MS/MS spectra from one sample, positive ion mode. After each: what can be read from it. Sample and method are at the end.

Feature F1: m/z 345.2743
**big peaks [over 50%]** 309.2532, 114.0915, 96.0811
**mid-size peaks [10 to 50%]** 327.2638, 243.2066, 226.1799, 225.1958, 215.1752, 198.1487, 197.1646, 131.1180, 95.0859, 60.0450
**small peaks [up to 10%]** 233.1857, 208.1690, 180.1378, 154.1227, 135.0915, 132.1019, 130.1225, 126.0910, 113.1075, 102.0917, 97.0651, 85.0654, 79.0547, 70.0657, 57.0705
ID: Likely formula C18H36N2O4 ([M+H]+, ion C18H37N2O4+). Confidence 0.96. Observed at 184 s.
Annotated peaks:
  327.2638: C18H35N2O3+ (H2O lost)
  309.2532: C18H33N2O2+ (2 H2O lost)
  243.2066: C13H27N2O2+
  226.1799: C13H24NO2+
  225.1958: C13H25N2O+
  215.1752: C11H23N2O2+
  198.1487: C11H20NO2+
  197.1646: C11H21N2O+
  180.1378: C11H18NO+
  154.1227: C9H16NO+
  135.0915: C8H11N2+
  132.1019: C6H14NO2+
  131.1180: C6H15N2O+
  130.1225: C7H16NO+
  126.0910: C7H12NO+
  114.0915: C6H12NO+
  113.1075: C6H13N2+
  102.0917: C5H12NO+
  97.0651: C6H9O+
  96.0811: C6H10N+
  95.0859: C7H11+
  85.0654: C5H9O+
  79.0547: C6H7+
  70.0657: C4H8N+
  60.0450: C2H6NO+
  57.0705: C4H9+

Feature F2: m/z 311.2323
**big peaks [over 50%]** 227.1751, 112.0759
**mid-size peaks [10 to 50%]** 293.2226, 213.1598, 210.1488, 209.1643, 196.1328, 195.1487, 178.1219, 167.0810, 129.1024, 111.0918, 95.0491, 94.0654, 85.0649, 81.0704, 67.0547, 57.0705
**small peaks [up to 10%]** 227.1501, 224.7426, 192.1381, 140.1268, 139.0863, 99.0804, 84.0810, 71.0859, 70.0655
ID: Ion formula C17H31N2O3+; adduct and structure open. Confidence 0.99. Observed at 184 s.
Annotated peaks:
  293.2226: C17H29N2O2+ (H2O lost)
  227.1751: C12H23N2O2+ (C5H8O lost)
  213.1598: C11H21N2O2+ (C6H10O lost)
  210.1488: C12H20NO2+
  209.1643: C12H21N2O+
  196.1328: C11H18NO2+
  195.1487: C11H19N2O+
  192.1381: C12H18NO+
  178.1219: C11H16NO+
  167.0810: C8H11N2O2+
  139.0863: C7H11N2O+
  129.1024: C6H13N2O+
  112.0759: C6H10NO+
  111.0918: C6H11N2+
  99.0804: C6H11O+
  95.0491: C6H7O+
  94.0654: C6H8N+
  85.0649: C5H9O+
  84.0810: C5H10N+
  81.0704: C6H9+
  71.0859: C5H11+
  70.0655: C4H8N+
  67.0547: C5H7+
  57.0705: C4H9+

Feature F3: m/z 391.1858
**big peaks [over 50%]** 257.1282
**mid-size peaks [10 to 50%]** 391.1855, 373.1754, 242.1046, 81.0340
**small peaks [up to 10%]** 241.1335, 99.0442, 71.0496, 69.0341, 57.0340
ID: Likely formula C20H26N2O6 ([M+H]+, ion C20H27N2O6+). Confidence 0.77. Observed at 186 s.
Annotated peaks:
  391.1855: C20H27N2O6+ precursor
  373.1754: C20H25N2O5+ (H2O lost)
  257.1282: C15H17N2O2+
  242.1046: C14H14N2O2+•
  241.1335: C15H17N2O+
  99.0442: C5H7O2+
  81.0340: C5H5O+
  69.0341: C4H5O+

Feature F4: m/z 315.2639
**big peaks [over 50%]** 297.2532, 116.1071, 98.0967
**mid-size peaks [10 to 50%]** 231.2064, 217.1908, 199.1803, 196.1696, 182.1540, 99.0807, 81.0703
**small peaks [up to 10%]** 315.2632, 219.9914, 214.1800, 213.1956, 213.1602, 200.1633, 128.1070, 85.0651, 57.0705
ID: Likely formula C17H34N2O3 ([M+H]+, ion C17H35N2O3+). Confidence 0.86. Observed at 186 s.
Annotated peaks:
  315.2632: C17H35N2O3+ precursor
  297.2532: C17H33N2O2+ (H2O lost)
  231.2064: C12H27N2O2+ (C5H8O lost)
  217.1908: C11H25N2O2+ (C6H10O lost)
  214.1800: C12H24NO2+
  213.1956: C12H25N2O+
  213.1602: C11H21N2O2+
  199.1803: C11H23N2O+
  196.1696: C12H22NO+
  182.1540: C11H20NO+
  128.1070: C7H14NO+
  116.1071: C6H14NO+
  99.0807: C6H11O+
  98.0967: C6H12N+
  85.0651: C5H9O+
  81.0703: C6H9+
  57.0705: C4H9+

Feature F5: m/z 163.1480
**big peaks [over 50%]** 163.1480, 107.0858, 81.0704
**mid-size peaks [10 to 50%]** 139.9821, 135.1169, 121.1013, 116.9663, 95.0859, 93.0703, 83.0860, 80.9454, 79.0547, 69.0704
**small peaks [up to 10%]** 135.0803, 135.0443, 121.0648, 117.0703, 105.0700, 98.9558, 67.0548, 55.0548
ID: Ion formula C12H19+; adduct and structure open. Confidence 1.00. Observed at 187 s.
Annotated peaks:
  163.1480: C12H19+ precursor
  135.1169: C10H15+ (C2H4 lost)
  121.1013: C9H13+ (C3H6 lost)
  107.0858: C8H11+ (C4H8 lost)
  105.0700: C8H9+ (C4H10 lost)
  95.0859: C7H11+ (C5H8 lost)
  93.0703: C7H9+ (C5H10 lost)
  83.0860: C6H11+ (C6H8 lost)
  81.0704: C6H9+ (C6H10 lost)
  79.0547: C6H7+ (C6H12 lost)
  69.0704: C5H9+ (C7H10 lost)
  67.0548: C5H7+ (C7H12 lost)
  55.0548: C4H7+

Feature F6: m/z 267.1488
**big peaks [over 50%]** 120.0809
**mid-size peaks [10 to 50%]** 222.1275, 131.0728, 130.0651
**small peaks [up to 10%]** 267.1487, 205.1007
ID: Ion formula C17H19N2O+; adduct and structure open. Confidence 0.99. Observed at 187 s.
Annotated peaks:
  267.1487: C17H19N2O+ precursor
  222.1275: C16H16N+ (CH3NO lost)
  205.1007: C16H13+ (CH6N2O lost)
  131.0728: C9H9N+•
  130.0651: C9H8N+
  120.0809: C8H10N+

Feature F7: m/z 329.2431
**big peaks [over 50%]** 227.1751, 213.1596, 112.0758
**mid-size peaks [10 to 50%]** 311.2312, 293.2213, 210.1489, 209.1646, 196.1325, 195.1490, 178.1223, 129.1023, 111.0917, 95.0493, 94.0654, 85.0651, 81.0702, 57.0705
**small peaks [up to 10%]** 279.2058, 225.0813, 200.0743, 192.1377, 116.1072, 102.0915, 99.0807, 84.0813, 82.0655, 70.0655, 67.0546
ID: Likely formula C17H32N2O4 ([M+H]+, ion C17H33N2O4+). Confidence 0.98. Observed at 188 s.
Annotated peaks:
  227.1751: C12H23N2O2+
  213.1596: C11H21N2O2+
  210.1489: C12H20NO2+
  209.1646: C12H21N2O+
  196.1325: C11H18NO2+
  195.1490: C11H19N2O+
  178.1223: C11H16NO+
  129.1023: C6H13N2O+
  116.1072: C6H14NO+
  112.0758: C6H10NO+
  111.0917: C6H11N2+
  99.0807: C6H11O+
  95.0493: C6H7O+
  94.0654: C6H8N+
  85.0651: C5H9O+
  84.0813: C5H10N+
  82.0655: C5H8N+
  81.0702: C6H9+
  70.0655: C4H8N+
  67.0546: C5H7+
  57.0705: C4H9+

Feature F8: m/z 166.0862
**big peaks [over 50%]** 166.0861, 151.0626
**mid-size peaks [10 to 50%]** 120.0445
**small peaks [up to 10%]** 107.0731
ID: Likely formula C9H11NO2 ([M+H]+, ion C9H12NO2+). Likely class: Benzene and substituted derivatives. Confidence 1.00. Observed at 188 s.
Annotated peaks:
  166.0861: C9H12NO2+ precursor
  151.0626: C8H9NO2+•
  120.0445: C7H6NO+ (C2H6O lost)
Chance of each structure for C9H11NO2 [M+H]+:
  methyl 4-(methylamino)benzoate, CNc1ccc(C(=O)OC)cc1, p=0.48
  4-(Dimethylamino)benzoic acid, CN(C)c1ccc(C(=O)O)cc1, p=0.08
  other, p=0.44

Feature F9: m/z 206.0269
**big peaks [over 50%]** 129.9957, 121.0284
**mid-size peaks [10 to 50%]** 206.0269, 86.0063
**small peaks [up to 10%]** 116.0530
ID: Likely formula C10H7NO2S ([M+H]+, ion C10H8NO2S+). Likely class: Organooxygen compounds. Confidence 0.98. Observed at 191 s.
Annotated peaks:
  206.0269: C10H8NO2S+ precursor
  129.9957: C4H4NO2S+ (C6H4 lost)
  121.0284: C7H5O2+ (C3H3NS lost)
  86.0063: C3H4NS+
Chance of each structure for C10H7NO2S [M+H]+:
  (4-hydroxyphenyl)-(1,3-thiazol-2-yl)methanone, O=C(c1ccc(O)cc1)c1nccs1, p=0.44
  (2-hydroxyphenyl)-(1,3-thiazol-2-yl)methanone, O=C(c1nccs1)c1ccccc1O, p=0.32
  other, p=0.24

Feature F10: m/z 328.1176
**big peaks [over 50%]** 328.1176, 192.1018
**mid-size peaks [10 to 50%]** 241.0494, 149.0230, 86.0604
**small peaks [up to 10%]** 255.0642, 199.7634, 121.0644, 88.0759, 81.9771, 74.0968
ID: Ion formula probably C18H18NO5+. Confidence 0.54. Observed at 191 s.
Annotated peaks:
  328.1176: C18H18NO5+ precursor
  241.0494: C14H9O4+ (C4H9NO lost)
  192.1018: C11H14NO2+
  149.0230: C8H5O3+
  88.0759: C4H10NO+
  86.0604: C4H8NO+

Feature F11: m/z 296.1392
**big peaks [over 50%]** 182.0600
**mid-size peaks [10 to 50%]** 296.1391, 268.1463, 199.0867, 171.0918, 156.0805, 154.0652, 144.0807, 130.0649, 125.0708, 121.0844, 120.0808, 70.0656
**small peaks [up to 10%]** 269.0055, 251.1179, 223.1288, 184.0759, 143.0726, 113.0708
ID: Likely formula C17H17N3O2 ([M+H]+, ion C17H18N3O2+). Confidence 0.97. Observed at 192 s.
Annotated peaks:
  296.1391: C17H18N3O2+ precursor
  251.1179: C16H15N2O+ (CH3NO lost)
  199.0867: C12H11N2O+ (C5H7NO lost)
  184.0759: C12H10NO+
  182.0600: C12H8NO+
  171.0918: C11H11N2+
  156.0805: C11H10N+
  154.0652: C11H8N+
  144.0807: C10H10N+
  130.0649: C9H8N+
  125.0708: C6H9N2O+
  120.0808: C8H10N+
  70.0656: C4H8N+
Chance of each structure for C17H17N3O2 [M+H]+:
  O=C1C2Cc3c([nH]c4ccccc34)CN2C(=O)C2CCCN12, p=0.48
  Cc1[nH]c2ccccc2c1C=C1NC(=O)C2CCCN2C1=O, p=0.05
  O=C1C2Cc3c([nH]c4ccccc34)CN2C(=O)CN1C1CC1, p=0.04
  other, p=0.43

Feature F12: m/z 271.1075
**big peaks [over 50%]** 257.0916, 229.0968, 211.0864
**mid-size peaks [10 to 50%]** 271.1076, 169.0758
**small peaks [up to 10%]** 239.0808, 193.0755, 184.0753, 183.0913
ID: Likely formula C15H14N2O3 ([M+H]+, ion C15H15N2O3+). Confidence 1.00. Observed at 192 s.
Annotated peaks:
  271.1076: C15H15N2O3+ precursor
  257.0916: C14H13N2O3+ (CH2 lost)
  239.0808: C14H11N2O2+ (CH4O lost)
  229.0968: C13H13N2O2+ (C2H2O lost)
  211.0864: C13H11N2O+ (C2H4O2 lost)
  184.0753: C12H10NO+ (C3H5NO2 lost)
  169.0758: C11H9N2+
Chance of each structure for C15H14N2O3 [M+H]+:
  Sphecoline C, COC(=O)c1cc2c([nH]c3ccccc32)c(C(C)O)n1, p=0.14
  COC(=O)c1cc2c([nH]c3ccccc32)c(CCO)n1 (in silico), p=0.04
  other, p=0.82

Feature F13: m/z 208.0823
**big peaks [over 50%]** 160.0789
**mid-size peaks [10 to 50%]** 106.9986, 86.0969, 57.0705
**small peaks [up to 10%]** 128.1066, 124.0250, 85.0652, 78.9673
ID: Likely formula C8H17NOS2 ([M+H]+, ion C8H18NOS2+). Likely class: Fatty Acyls. Confidence 0.97. Observed at 192 s.
Annotated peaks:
  160.0789: C7H14NOS+ (CH4S lost)
  124.0250: C3H10NS2+ (C5H8O lost)
  106.9986: C3H7S2+
  86.0969: C5H12N+
  85.0652: C5H9O+
  78.9673: CH3S2+
  57.0705: C4H9+

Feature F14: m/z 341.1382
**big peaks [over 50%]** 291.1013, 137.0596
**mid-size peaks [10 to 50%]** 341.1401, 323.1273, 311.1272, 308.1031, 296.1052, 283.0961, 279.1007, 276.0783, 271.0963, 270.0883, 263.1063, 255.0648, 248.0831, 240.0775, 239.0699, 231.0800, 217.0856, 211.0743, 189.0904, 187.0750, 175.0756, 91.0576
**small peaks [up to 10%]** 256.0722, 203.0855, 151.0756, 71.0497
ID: Ion formula C20H21O5+; adduct and structure open. Likely class: Furanoid lignans. Confidence 1.00. Observed at 193 s.
Annotated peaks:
  341.1401: C20H21O5+ precursor
  323.1273: C20H19O4+ (H2O lost)
  311.1272: C19H19O4+ (CH2O lost)
  296.1052: C18H16O4+•
  291.1013: C19H15O3+ (CH6O2 lost)
  283.0961: C17H15O4+ (C3H6O lost)
  279.1007: C18H15O3+ (C2H6O2 lost)
  276.0783: C18H12O3+•
  271.0963: C16H15O4+ (C4H6O lost)
  270.0883: C16H14O4+•
  263.1063: C18H15O2+ (C2H6O3 lost)
  255.0648: C15H11O4+ (C5H10O lost)
  248.0831: C17H12O2+•
  240.0775: C15H12O3+•
  239.0699: C15H11O3+
  231.0800: C17H11O+
  217.0856: C13H13O3+
  203.0855: C16H11+
  189.0904: C12H13O2+
  187.0750: C12H11O2+
  175.0756: C11H11O2+
  151.0756: C9H11O2+
  137.0596: C8H9O2+
  71.0497: C4H7O+

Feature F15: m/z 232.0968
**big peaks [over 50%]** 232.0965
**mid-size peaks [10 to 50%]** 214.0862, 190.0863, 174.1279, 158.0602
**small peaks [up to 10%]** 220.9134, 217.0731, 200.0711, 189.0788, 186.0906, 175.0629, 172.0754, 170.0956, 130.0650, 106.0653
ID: Likely formula C13H13NO3 ([M+H]+, ion C13H14NO3+). Confidence 0.75. Observed at 194 s.
Annotated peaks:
  232.0965: C13H14NO3+ precursor
  217.0731: C12H11NO3+•
  214.0862: C13H12NO2+ (H2O lost)
  200.0711: C12H10NO2+ (CH4O lost)
  190.0863: C11H12NO2+ (C2H2O lost)
  189.0788: C11H11NO2+•
  186.0906: C12H12NO+ (CH2O2 lost)
  172.0754: C11H10NO+ (C2H4O2 lost)
  170.0956: C12H12N+ (CH2O3 lost)
  158.0602: C10H8NO+ (C3H6O2 lost)
  130.0650: C9H8N+
  106.0653: C7H8N+

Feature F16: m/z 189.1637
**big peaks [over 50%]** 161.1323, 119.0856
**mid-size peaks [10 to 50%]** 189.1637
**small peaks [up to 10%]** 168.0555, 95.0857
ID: Ion formula C14H21+; adduct and structure open. Confidence 1.00. Observed at 194 s.
Annotated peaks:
  189.1637: C14H21+ precursor
  161.1323: C12H17+ (C2H4 lost)
  119.0856: C9H11+ (C5H10 lost)

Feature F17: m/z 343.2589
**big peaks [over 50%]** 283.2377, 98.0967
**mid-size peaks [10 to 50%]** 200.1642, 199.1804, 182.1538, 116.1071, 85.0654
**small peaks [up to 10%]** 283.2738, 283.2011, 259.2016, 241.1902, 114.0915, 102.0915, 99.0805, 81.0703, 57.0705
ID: Likely formula C18H34N2O4 ([M+H]+, ion C18H35N2O4+). Confidence 0.95. Observed at 195 s.
Annotated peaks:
  283.2377: C16H31N2O2+ (C2H4O2 lost)
  241.1902: C13H25N2O2+
  200.1642: C11H22NO2+
  199.1804: C11H23N2O+
  182.1538: C11H20NO+
  116.1071: C6H14NO+
  114.0915: C6H12NO+
  102.0915: C5H12NO+
  99.0805: C6H11O+
  98.0967: C6H12N+
  85.0654: C5H9O+
  81.0703: C6H9+
  57.0705: C4H9+

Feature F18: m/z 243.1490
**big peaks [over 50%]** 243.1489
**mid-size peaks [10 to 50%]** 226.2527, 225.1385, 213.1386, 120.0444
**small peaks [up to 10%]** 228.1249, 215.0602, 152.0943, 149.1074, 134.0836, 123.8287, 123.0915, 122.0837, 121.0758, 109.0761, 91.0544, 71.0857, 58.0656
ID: Likely formula C15H18N2O ([M+H]+, ion C15H19N2O+). Confidence 0.95. Observed at 196 s.
Annotated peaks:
  243.1489: C15H19N2O+ precursor
  225.1385: C15H17N2+ (H2O lost)
  213.1386: C14H17N2+ (CH2O lost)
  152.0943: C8H12N2O+•
  149.1074: C9H13N2+ (C6H6O lost)
  134.0836: C8H10N2+•
  123.0915: C7H11N2+
  122.0837: C7H10N2+•
  121.0758: C7H9N2+
  120.0444: C7H6NO+
  109.0761: C6H9N2+
  91.0544: C7H7+
  71.0857: C5H11+
  58.0656: C3H8N+

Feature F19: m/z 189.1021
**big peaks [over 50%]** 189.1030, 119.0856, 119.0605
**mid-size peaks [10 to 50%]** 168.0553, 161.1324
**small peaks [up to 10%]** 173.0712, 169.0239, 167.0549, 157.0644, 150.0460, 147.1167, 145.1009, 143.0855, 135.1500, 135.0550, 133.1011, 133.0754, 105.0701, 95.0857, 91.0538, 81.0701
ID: Ion formula C11H13N2O+; adduct and structure open. Confidence 0.94. Observed at 197 s.
Annotated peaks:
  189.1030: C11H13N2O+ precursor
  135.0550: C7H7N2O+ (C4H6 lost)
  133.1011: C10H13+ (CN2O lost)
  133.0754: C8H9N2+ (C3H4O lost)
  119.0856: C9H11+ (C2H2N2O lost)
  119.0605: C7H7N2+ (C4H6O lost)
  105.0701: C8H9+ (C3H4N2O lost)
  95.0857: C7H11+ (C4H2N2O lost)
  81.0701: C6H9+

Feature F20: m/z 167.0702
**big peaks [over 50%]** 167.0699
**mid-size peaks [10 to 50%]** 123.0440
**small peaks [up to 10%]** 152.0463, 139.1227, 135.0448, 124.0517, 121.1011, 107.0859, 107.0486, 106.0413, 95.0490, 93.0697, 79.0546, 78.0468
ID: Ion formula C9H11O3+; adduct and structure open. Confidence 1.00. Observed at 197 s.
Annotated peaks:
  167.0699: C9H11O3+ precursor
  152.0463: C8H8O3+•
  135.0448: C8H7O2+ (CH4O lost)
  124.0517: C7H8O2+•
  123.0440: C7H7O2+ (C2H4O lost)
  107.0486: C7H7O+ (C2H4O2 lost)
  106.0413: C7H6O+•
  95.0490: C6H7O+ (C3H4O2 lost)
  93.0697: C7H9+ (C2H2O3 lost)
  79.0546: C6H7+ (C3H4O3 lost)
  78.0468: C6H6+•
Chance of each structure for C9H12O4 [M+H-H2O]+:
  COc1cc(CO)cc(OC)c1O, p=0.28
  other, p=0.72

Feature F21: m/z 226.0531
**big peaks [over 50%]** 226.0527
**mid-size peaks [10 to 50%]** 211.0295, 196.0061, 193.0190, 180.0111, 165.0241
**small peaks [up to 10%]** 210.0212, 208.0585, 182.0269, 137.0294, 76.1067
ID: Likely formula C10H11NO3S ([M+H]+, ion C10H12NO3S+). Likely class: Benzothiazoles. Confidence 0.99. Observed at 198 s.
Annotated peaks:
  226.0527: C10H12NO3S+ precursor
  211.0295: C9H9NO3S+•
  210.0212: C9H8NO3S+ (CH4 lost)
  196.0061: C8H6NO3S+ (C2H6 lost)
  193.0190: C9H7NO2S+•
  182.0269: C8H8NO2S+ (C2H4O lost)
  180.0111: C8H6NO2S+ (C2H6O lost)
  165.0241: C8H7NOS+•
Chance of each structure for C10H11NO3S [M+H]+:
  5,6,7-trimethoxy-1,3-benzothiazole, COc1cc2ncsc2c(OC)c1OC, p=0.12
  other, p=0.88

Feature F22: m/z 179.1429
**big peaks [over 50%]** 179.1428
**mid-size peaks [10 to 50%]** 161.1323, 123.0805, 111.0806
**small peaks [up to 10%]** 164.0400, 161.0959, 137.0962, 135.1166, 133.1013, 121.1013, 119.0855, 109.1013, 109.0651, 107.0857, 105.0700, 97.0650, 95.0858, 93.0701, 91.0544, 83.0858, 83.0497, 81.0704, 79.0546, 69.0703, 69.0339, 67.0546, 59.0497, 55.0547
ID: Level 3: related to the [M+H-2H2O]+ ion of 10-Hydroxydecanoic acid, O=C(O)CCCCCCCCCO, with +C2H2 (+26.0157 Da). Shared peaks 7, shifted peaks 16. That gives C12H19O+. Probably C2H2 more (two carbons and a double bond); the site is not known. The scaffold is a hypothesis. Observed at 201 s.
Annotated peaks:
  179.1428: C12H19O+ precursor
  161.1323: C12H17+ (H2O lost)
  137.0962: C9H13O+ (C3H6 lost)
  135.1166: C10H15+ (C2H4O lost)
  133.1013: C10H13+ (C2H6O lost)
  123.0805: C8H11O+ (C4H8 lost)
  121.1013: C9H13+ (C3H6O lost)
  119.0855: C9H11+ (C3H8O lost)
  111.0806: C7H11O+ (C5H8 lost)
  109.1013: C8H13+ (C4H6O lost)
  109.0651: C7H9O+ (C5H10 lost)
  107.0857: C8H11+ (C4H8O lost)
  105.0700: C8H9+ (C4H10O lost)
  97.0650: C6H9O+ (C6H10 lost)
  95.0858: C7H11+ (C5H8O lost)
  93.0701: C7H9+ (C5H10O lost)
  91.0544: C7H7+ (C5H12O lost)
  83.0858: C6H11+ (C6H8O lost)
  83.0497: C5H7O+ (C7H12 lost)
  81.0704: C6H9+ (C6H10O lost)
  79.0546: C6H7+
  69.0703: C5H9+
  69.0339: C4H5O+
  67.0546: C5H7+
  59.0497: C3H7O+
  55.0547: C4H7+

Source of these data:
Organism: Streptomyces sp.
MS platform: Q Exactive HF
Study: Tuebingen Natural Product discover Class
Tags: Natural compounds, Streptomyces
